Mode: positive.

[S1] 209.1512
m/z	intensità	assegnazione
57.0700	75	C4H9+ (C9H12O2 lost)
58.0724	28
105.0682	54	C8H9+ (C5H12O2 lost)
107.0834	55
133.1004	29	C10H13+ (C3H8O2 lost)
151.0752	56
179.1059	49	C11H15O2+ (C2H6 lost)
193.0462	30
193.1209	70	C12H17O2+ (CH4 lost)
209.1510	100	C13H21O2+ (precursor)
Likely formula C13H20O2 ([M+H]+, ion C13H21O2+). Elutes at 27.2 min.
Possible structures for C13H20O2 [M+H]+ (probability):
- 0.12 CC(=O)C=CC12OC1(C)CCCC2(C)C
- 0.04 CC1=C(C(C)(C)C)C(C)(C)C=C(O)C1=O
- 0.03 4,4,6,6-tetramethyl-2-propan-2-ylidenecyclohexane-1,3-dione, CC(C)=C1C(=O)C(C)(C)CC(C)(C)C1=O
- 0.81 other

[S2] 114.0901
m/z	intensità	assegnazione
65.0375	100	C5H5+ (CH7NO lost)
65.0715	4
91.0525	51
91.0958	2
Ion formula C6H12NO+; adduct and structure open. Elutes at 28.2 min.

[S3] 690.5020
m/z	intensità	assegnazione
57.0690	43	C4H9+
69.0688	42	C5H9+
71.0847	52	C5H11+
81.0689	72	C6H9+
85.1007	46	C6H13+
88.0763	29
95.0855	100	C7H11+
109.1010	43	C8H13+
239.2353	38	C16H31O+
549.4836	97	C35H65O4+ (C2H8NO4P lost)
Level 3: PE 32:1 | C37H72NO8P | [M+H]+. Elutes at 29.0 min.

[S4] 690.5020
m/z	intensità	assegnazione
57.0691	54	C4H9+
67.0550	54
71.0848	41	C5H11+
83.0836	43
95.0853	89	C7H11+
97.0995	35	C7H13+
107.0847	37	C8H11+
237.2180	28	C16H29O+
549.4841	100	C35H65O4+ (C2H8NO4P lost)
550.4832	46
Lipid: PE 32:1 (C37H72NO8P, [M+H]+). Elutes at 29.5 min.

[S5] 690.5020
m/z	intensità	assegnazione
57.0703	75	C4H9+
69.0707	58
81.0699	31	C6H9+
83.0842	83	C6H11+
85.0991	32
95.0848	75	C7H11+
123.1165	33	C9H15+
135.1153	31	C10H15+
549.4814	100	C35H65O4+ (C2H8NO4P lost)
550.4864	56
PE 32:1, C37H72NO8P, [M+H]+; phosphatidylethanolamine by its class-specific fragments. Elutes at 29.6 min.

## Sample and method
Source: Brachypodium distachyon
Mass spectrometer: 6520 Quadrupole Time-of-Flight LC/MS
Strain: Bd21 and SBW25
Material: plant growth solution
Title: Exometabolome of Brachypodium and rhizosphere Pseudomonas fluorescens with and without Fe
